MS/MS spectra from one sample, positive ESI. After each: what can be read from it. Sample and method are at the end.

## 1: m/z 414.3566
414.356 999 C24H48NO4+ (precursor)
85.028 144 C4H5O2+
253.246 37
355.286 36
356.283 34
371.266 32
219.225 32
254.800 28
184.070 26
345.223 24
75.042 23
380.845 23
371.743 22
341.231 21
302.163 20
260.961 19
229.031 18
412.252 18
Call: Level 3: CAR 17:0 | C24H47NO4 | [M+H]+. Observed at 552 s.

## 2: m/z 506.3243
184.073 999 C5H15NO4P+
104.106 802 C5H14NO+
124.998 225 C2H6O4P+
365.304 177 C23H41O3+
86.096 126 C5H12N+
240.098 86
503.358 70
166.064 56 C12H8N+
488.311 54 C25H47NO6P+ (H2O lost)
181.021 49
105.103 41
185.078 37
327.281 36
388.114 36
504.370 34
444.759 33
492.344 31
111.117 30
Call: The ion is C25H49NO7P+. Class: Glycerophospholipids. Observed at 530 s.

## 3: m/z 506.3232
184.073 999 C5H15NO4P+
506.322 842 C25H49NO7P+ (precursor)
365.304 560 C23H41O3+
104.107 443 C5H14NO+
488.310 205 C25H47NO6P+ (H2O lost)
124.999 159 C2H6O4P+
166.062 100 C5H13NO3P+
366.309 64
492.341 56
240.095 45
135.118 44
86.097 43 C5H12N+
216.061 33
334.308 33
291.263 31
503.360 31
111.112 29
327.286 28
Call: The ion is C25H49NO7P+. Class: Glycerophospholipids. Observed at 528 s.

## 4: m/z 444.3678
444.368 999 C25H50NO5+ (precursor)
85.027 171 C4H5O2+
145.048 41 C6H9O4+
144.101 22 C7H14NO2+
367.284 17 C22H39O4+ (C3H11NO lost)
103.039 8 C4H7O3+
269.173 7
385.294 6
86.030 6
145.105 6
135.115 6
146.049 5
Call: [M+H]+ of CAR 18:0;O, C25H49NO5 (rule-based lipid annotation). Observed at 519 s.

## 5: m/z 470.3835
470.383 999 C27H52NO5+ (precursor)
85.027 118 C4H5O2+
371.661 22
449.247 22
359.906 21
450.202 20
291.266 20 C20H35O+
401.723 20
124.993 19
144.101 19 C7H14NO2+
313.273 18 C19H37O3+
437.285 18
462.710 18
81.068 18
133.068 17
142.014 17 C5H4NO4+
365.295 16
420.395 16
Call: [M+H]+ of CAR 20:1;O, C27H51NO5 (rule-based lipid annotation). Observed at 532 s.

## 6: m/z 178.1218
178.123 999 C11H16NO+ (precursor)
119.048 239 C8H7O+ (C3H9N lost)
136.932 181
91.053 143 C7H7+ (C4H9NO lost)
144.981 120
120.043 104 C7H6NO+ (C4H10 lost)
145.960 54
170.966 46
Call: Likely formula C11H15NO ([M+H]+, ion C11H16NO+). Observed at 562 s.

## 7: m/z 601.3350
341.304 999 C21H41O3+
583.322 266 C27H52O11P+ (H2O lost)
342.308 200
155.007 100
565.312 100 C27H50O10P+ (2 H2O lost)
335.074 67 C9H20O11P+
184.073 65
584.330 52
421.272 52 C21H42O6P+
317.064 32
343.317 32
566.324 26
104.104 25
341.233 23
417.352 23
341.143 22
422.268 22
261.122 20
Call: [M+H]+ of LPI 18:0, C27H53O12P. Observed at 562 s.

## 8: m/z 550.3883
550.384 999 C28H57NO7P+ (precursor)
184.071 621 C5H15NO4P+
104.106 213 C5H14NO+
367.316 141 C23H43O3+
547.384 118
548.362 94
526.990 93
115.963 77
532.410 77
525.341 75
136.930 66
528.994 61
342.932 60
326.845 58
166.061 56 C5H13NO3P+
250.917 56
334.221 56
361.278 53
Call: Fragments are those of a lysophosphatidylcholine. Mass fits LPC 20:1, C28H56NO7P, as [M+H]+. Observed at 564 s.

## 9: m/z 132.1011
132.102 999 C6H14NO2+ (precursor)
86.096 894 C5H12N+ (CH2O2 lost)
111.024 120
121.036 114
120.002 90
90.946 54
Call: Likely formula C6H13NO2 ([M+H]+, ion C6H14NO2+). Class: Carboxylic acids and derivatives. Observed at 538 s.
Ranked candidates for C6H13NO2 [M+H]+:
Isoleucine, CCC(C)C(N)C(=O)O, p=0.30
Leucine, CC(C)CC(N)C(=O)O, p=0.04
something else, p=0.66

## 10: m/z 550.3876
550.387 999 C28H57NO7P+ (precursor)
184.073 866 C5H15NO4P+
104.106 231 C5H14NO+
185.081 54 C9H13O4+
258.110 47
548.373 43
124.996 37
184.134 25
436.296 24
461.236 24
186.075 23
368.193 23
532.366 23
287.246 23
492.739 23
533.393 23
149.097 22
155.093 22
Call: [M+H]+ of LPC 20:1, C28H56NO7P (rule-based lipid annotation). Observed at 563 s.

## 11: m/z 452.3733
452.373 999 C27H50NO4+ (precursor)
85.028 153 C4H5O2+
83.084 20 C6H11+
97.100 18 C7H13+
144.098 15
109.097 12
450.359 10
111.115 10 C8H15+
162.115 10
291.270 10
81.069 9 C6H9+
255.158 8 C14H23O4+
449.815 8
393.299 8 C24H41O4+ (C3H9N lost)
157.049 8 C7H9O4+
395.283 7
450.702 7
253.143 7 C14H21O4+
Call: The ion is C27H50NO4+. Class: Fatty Acyls. Observed at 553 s.

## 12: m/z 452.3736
452.372 999 C27H50NO4+ (precursor)
85.027 115 C4H5O2+
144.102 26 C7H14NO2+
86.030 12
83.086 11 C6H11+
450.351 11
95.088 7
125.132 7 C9H17+
161.131 7 C12H17+
425.176 6
133.103 6
309.775 6
393.305 6
203.192 6
297.136 6
401.251 6
121.099 5
111.112 5
Call: The ion is C27H50NO4+. Class: Fatty Acyls. Observed at 550 s.

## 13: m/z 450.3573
450.358 999
85.027 132 C4H5O2+
144.101 26 C7H14NO2+
95.083 24
109.099 24
81.070 19 C6H9+
391.278 11
79.055 10 C6H7+
121.100 9 C9H13+
131.085 9 C10H11+
123.115 8 C9H15+
448.230 6
448.353 6
97.099 6
308.189 5
130.079 5
Call: CAR 20:3, C27H47NO4, [M+H]+; acylcarnitine by its class-specific fragments. Observed at 525 s.

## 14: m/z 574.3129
574.313 999 C28H49NO9P+ (precursor)
389.304 744 C25H41O3+
572.371 739
184.072 380 C5H15NO4P+
106.049 246 C3H8NO3+
390.307 205
556.302 199 C28H47NO8P+ (H2O lost)
88.039 141 C3H6NO2+
104.106 135 C5H14NO+
173.020 133 C3H10O6P+
469.270 126 C25H42O6P+
487.281 89 C25H44O7P+ (C3H5NO2 lost)
315.267 84 C22H35O+
260.051 60 C6H15NO8P+
402.298 60 C25H40NO3+
557.308 56
297.257 50 C22H33+
155.009 40 C3H8O5P+
Call: [M+H]+ of LPS 22:4, C28H48NO9P. Observed at 528 s.

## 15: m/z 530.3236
530.323 999 C27H49NO7P+ (precursor)
389.304 392 C25H41O3+
512.313 136 C27H47NO6P+ (H2O lost)
390.307 65
358.310 60 C24H40NO+
513.318 40
216.063 26
173.021 18
391.316 16 C25H43O3+
359.314 16
124.014 15
487.277 15
315.265 13
98.982 12
514.317 12
121.101 11
469.273 10
93.069 10
Call: Fragments are those of a lysophosphatidylethanolamine. Mass fits LPE 22:4, C27H48NO7P, as [M+H]+. Observed at 524 s.

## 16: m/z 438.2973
438.297 999 C21H45NO6P+ (precursor)
266.285 395 C18H36N+
284.292 131 C18H38NO+
267.289 109
364.260 49 C18H39NO4P+ (C3H6O2 lost)
142.028 45
155.011 39
184.072 38 C5H15NO4P+
198.057 29
436.339 26
285.295 25
395.254 25 C19H40O6P+ (C2H5N lost)
290.159 24
420.285 24 C21H43NO5P+ (H2O lost)
158.041 14
423.384 14
365.266 13
281.168 13
Call: Likely formula C21H44NO6P ([M+H]+, ion C21H45NO6P+). Class: Glycerophospholipids. Observed at 518 s.

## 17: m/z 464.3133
464.313 999 C23H47NO6P+ (precursor)
292.298 357 C20H38N+
293.304 79
446.303 77 C23H45NO5P+ (H2O lost)
310.310 77 C20H40NO+
173.022 42
390.279 38
311.315 28
95.084 27
142.024 21
447.303 20
421.271 19
198.051 18 C5H13NO5P+
184.071 16
155.010 13
416.197 12
414.385 11
403.145 11
Call: Level 3: C23H46NO6P | [M+H]+ | LPE O-18:2 or isomer. Compound class: ether lysophosphatidylethanolamine. Observed at 528 s.

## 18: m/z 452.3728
452.373 999 C27H50NO4+ (precursor)
85.028 180 C4H5O2+
144.101 26 C7H14NO2+
97.100 18 C7H13+
83.085 16 C6H11+
123.114 7
291.262 7
109.100 6
86.030 6
111.116 6
175.145 6
450.360 5
267.158 5
393.299 5
81.068 5
121.102 5
Call: [M+H]+ of CAR 20:2, C27H49NO4 (rule-based lipid annotation). Observed at 552 s.

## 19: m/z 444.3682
444.368 999 C25H50NO5+ (precursor)
85.028 190 C4H5O2+
145.049 60 C6H9O4+
144.102 21 C7H14NO2+
367.282 16 C22H39O4+ (C3H11NO lost)
86.030 10
265.251 9 C18H33O+
103.036 8
135.118 7
247.240 7
121.102 6
Call: Lipid: CAR 18:0;O (C25H49NO5, [M+H]+). Observed at 520 s.

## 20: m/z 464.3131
464.313 999 C23H47NO6P+ (precursor)
292.299 367 C20H38N+
310.309 97 C20H40NO+
446.303 75 C23H45NO5P+ (H2O lost)
293.302 66
390.278 61 C20H41NO4P+ (C3H6O2 lost)
294.304 28
184.070 26
142.026 26
155.011 25
173.022 24
311.307 18
195.188 17
421.272 17
137.018 12
149.135 12
251.108 12
179.178 12
Call: C23H46NO6P, [M+H]+: LPE O-18:2 or an isomer (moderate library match). Belongs to ether lysophosphatidylethanolamine. Observed at 529 s.

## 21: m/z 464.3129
464.313 999 C23H47NO6P+ (precursor)
292.301 259 C20H38N+
310.310 111 C20H40NO+
293.305 70
184.077 66
136.930 40
312.319 39
390.289 39
155.007 35
433.959 33
311.316 30
434.408 30
336.935 29
460.207 27
332.099 26
163.032 25
447.306 25
327.848 24
Call: The ion is C23H47NO6P+. Class: Glycerophospholipids. Observed at 530 s.

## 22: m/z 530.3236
530.324 999 C27H49NO7P+ (precursor)
389.304 320 C25H41O3+
512.316 132
358.311 85 C24H40NO+
390.306 74
513.317 30
216.066 30 C12H10NO3+
81.070 21 C6H9+
173.020 21 C3H10O6P+
487.287 18
359.318 17
514.318 15
469.264 15
91.054 15 C7H7+
145.102 15 C11H13+
391.316 14 C25H43O3+
203.180 14 C15H23+
79.052 13 C6H7+
Call: Level 3: LPE 22:4 | C27H48NO7P | [M+H]+. Observed at 523 s.

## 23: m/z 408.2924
136.042 999 C4H10NO2S+
408.294 536 C24H42NO2S+ (precursor)
81.069 500 C6H9+
121.100 355 C9H13+
137.129 201
109.101 198 C8H13+
149.132 198 C11H17+
163.146 164 C12H19+
123.116 145 C9H15+
205.197 144
273.259 132 C17H37S+
95.085 121 C7H11+
119.013 116
135.114 106
184.071 106
107.085 105 C8H11+
203.180 98 C15H23+
189.165 73
Call: Likely formula C24H41NO2S ([M+H]+, ion C24H42NO2S+). Class: Prenol lipids. Observed at 536 s.
Ranked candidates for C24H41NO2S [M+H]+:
COC(=O)C(N)CSCC=C(C)CCC=C(C)CCC=C(C)CCC=C(C)C, p=0.33
COC(=O)C(CS)NCC=C(C)CCC=C(C)CCC=C(C)CCC=C(C)C, p=0.05
COC(=O)C(N)CSC(C=C(C)CCC=C(C)C)CC=C(C)CCC=C(C)C, p=0.03
something else, p=0.59

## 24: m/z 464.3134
464.313 999 C23H47NO6P+ (precursor)
292.300 328 C20H38N+
293.302 92
446.304 73 C23H45NO5P+ (H2O lost)
310.308 69 C20H40NO+
155.009 55 C3H8O5P+
390.276 49 C20H41NO4P+ (C3H6O2 lost)
184.079 23
421.265 21
406.213 19
136.928 18
198.054 15
173.020 15 C3H10O6P+
294.311 13 C20H40N+
290.224 12
292.253 11
254.079 11
423.288 11
Call: Level 3: C23H46NO6P | [M+H]+ | LPE O-18:2 or isomer. Belongs to ether lysophosphatidylethanolamine. Observed at 527 s.

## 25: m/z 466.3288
466.329 999 C23H49NO6P+ (precursor)
294.315 247 C20H40N+
312.325 71 C20H42NO+
295.317 51
155.008 33 C3H8O5P+
448.319 29 C23H47NO5P+ (H2O lost)
392.296 26
463.309 23
423.278 20
142.026 17 C2H9NO4P+
183.037 13
449.323 11
198.051 10
463.741 9
267.278 9
296.327 8
98.984 8
124.014 8
Call: Likely formula C23H48NO6P ([M+H]+, ion C23H49NO6P+). Class: Glycerophospholipids. Observed at 564 s.
Ranked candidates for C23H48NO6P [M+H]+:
CCCCCCCCC=CCCCCCCCCNCCOP(=O)(O)OCC(O)CO (in silico), p=0.09
something else, p=0.91

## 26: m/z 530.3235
530.323 999 C27H49NO7P+ (precursor)
389.304 427 C25H41O3+
512.312 155 C27H47NO6P+ (H2O lost)
390.305 70
358.311 52 C24H40NO+
513.317 46
216.066 32 C12H10NO3+
359.315 25
133.098 21
121.101 17 C9H13+
173.022 17
391.321 15
81.069 13
175.148 13
93.069 13
135.114 12
469.270 12
207.138 10
Call: LPE 22:4, C27H48NO7P, [M+H]+; lysophosphatidylethanolamine by its class-specific fragments. Observed at 525 s.

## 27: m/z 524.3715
184.072 999 C5H15NO4P+
524.371 650 C26H55NO7P+ (precursor)
341.304 69 C21H41O3+
124.999 64 C2H6O4P+
185.076 52
522.354 24
Call: The ion is C26H55NO7P+. Class: Glycerophospholipids. Observed at 542 s.

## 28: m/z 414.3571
414.357 999 C24H48NO4+ (precursor)
85.027 204 C4H5O2+
355.282 48 C21H39O4+ (C3H9N lost)
144.101 19 C7H14NO2+
356.287 18
184.075 15
371.262 13
86.029 11
253.250 7
266.155 6
123.116 6
Call: CAR 17:0, C24H47NO4, [M+H]+; acylcarnitine by its class-specific fragments. Observed at 550 s.

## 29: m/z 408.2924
136.042 999 C4H10NO2S+
408.291 646 C24H42NO2S+ (precursor)
81.069 357 C6H9+
121.099 283
95.085 273 C7H11+
149.132 254 C11H17+
109.100 210 C8H13+
137.131 174 C10H17+
135.115 152 C10H15+
273.255 149 C20H33+
123.115 145 C9H15+
119.017 94 C4H7O2S+
217.198 70 C13H29S+
107.083 64
163.148 64 C12H19+
205.187 60
150.136 56
191.177 54 C14H23+
Call: Likely formula C24H41NO2S ([M+H]+, ion C24H42NO2S+). Class: Prenol lipids. Observed at 534 s.
Ranked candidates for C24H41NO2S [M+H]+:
COC(=O)C(N)CSCC=C(C)CCC=C(C)CCC=C(C)CCC=C(C)C, p=0.33
COC(=O)C(CS)NCC=C(C)CCC=C(C)CCC=C(C)CCC=C(C)C, p=0.05
COC(=O)C(N)CSC(C=C(C)CCC=C(C)C)CC=C(C)CCC=C(C)C, p=0.03
something else, p=0.59

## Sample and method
Organism or sample type: Mus musculus
Mass spectrometer: maXis
Sample metadata: health: autism spectrum disorder model
Title: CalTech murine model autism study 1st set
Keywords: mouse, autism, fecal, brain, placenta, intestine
